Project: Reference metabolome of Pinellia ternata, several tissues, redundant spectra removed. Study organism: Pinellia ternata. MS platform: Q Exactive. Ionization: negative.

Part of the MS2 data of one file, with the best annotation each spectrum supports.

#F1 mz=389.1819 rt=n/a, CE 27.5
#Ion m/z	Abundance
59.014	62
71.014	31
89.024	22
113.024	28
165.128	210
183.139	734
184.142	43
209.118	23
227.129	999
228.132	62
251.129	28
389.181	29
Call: Ion C18H29O9-, likely [M-H]- of C18H30O9; structure open. Confidence 0.99.
Peak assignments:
  389.181 precursor
  227.129 C12H19O4- (loss of C6H10O5)
  183.139 C11H19O2-
  165.128 C11H17O-
  59.014 C2H3O2-

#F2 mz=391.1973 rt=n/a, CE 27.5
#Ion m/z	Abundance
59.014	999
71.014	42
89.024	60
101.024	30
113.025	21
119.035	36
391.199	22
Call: Composition C18H31O9-; not identified further. Likely class: Fatty Acyls. Confidence 1.00.
Peak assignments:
  391.199 precursor
  89.024 C3H5O3-
  71.014 C3H3O2-
  59.014 C2H3O2-

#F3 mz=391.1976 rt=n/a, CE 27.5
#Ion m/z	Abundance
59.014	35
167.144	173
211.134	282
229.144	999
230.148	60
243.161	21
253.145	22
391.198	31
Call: Ion C18H31O9-, likely [M-H]- of C18H32O9; structure open. Confidence 0.99.
Structure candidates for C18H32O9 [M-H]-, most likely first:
  O=C(O)CCCCCCCCCCC(=O)OC1OC(CO)C(O)C(O)C1O (in silico) (0.16)
  other (0.84)
Peak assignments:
  391.198 precursor
  229.144 C12H21O4- (loss of C6H10O5)
  211.134 C12H19O3- (loss of C6H12O6)
  167.144 C11H19O-

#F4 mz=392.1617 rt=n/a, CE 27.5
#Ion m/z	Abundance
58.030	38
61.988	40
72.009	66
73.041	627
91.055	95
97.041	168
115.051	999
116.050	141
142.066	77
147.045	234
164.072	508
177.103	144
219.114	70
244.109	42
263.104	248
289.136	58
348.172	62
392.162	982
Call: Ion C22H22N3O4-, likely [M-H]- of C22H23N3O4; structure open. Likely class: Carboxylic acids and derivatives. Confidence 0.99.
Structure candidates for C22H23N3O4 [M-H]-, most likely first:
  CC(=O)NC(Cc1c[nH]c2ccccc12)C(=O)NC(Cc1ccccc1)C(=O)O (in silico) (0.21)
  other (0.79)
Peak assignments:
  392.162 precursor
  348.172 C21H22N3O2- (loss of CO2)
  289.136 C19H17N2O- (loss of C3H5NO3)
  263.104 C13H15N2O4- (loss of C9H7N)
  244.109 C13H14N3O2- (loss of C9H8O2)
  219.114 C12H15N2O2- (loss of C10H7NO2)
  177.103 C10H13N2O-
  164.072 C9H10NO2-
  147.045 C9H7O2-
  142.066 C10H8N-
  116.050 C8H6N-
  115.051 C4H7N2O2-
  97.041 C4H5N2O-
  91.055 C7H7-
  73.041 C2H5N2O-
  72.009 C2H2NO2-

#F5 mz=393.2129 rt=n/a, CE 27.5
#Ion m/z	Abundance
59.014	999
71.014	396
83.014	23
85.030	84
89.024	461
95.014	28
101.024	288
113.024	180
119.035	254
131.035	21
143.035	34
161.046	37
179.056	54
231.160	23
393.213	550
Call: Composition C18H33O9-; not identified further. Likely class: Fatty Acyls. Confidence 0.98.
Peak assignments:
  393.213 precursor
  179.056 C6H11O6-
  119.035 C4H7O4-
  113.024 C5H5O3-
  101.024 C4H5O3-
  89.024 C3H5O3-
  85.030 C4H5O2-
  71.014 C3H3O2-
  59.014 C2H3O2-
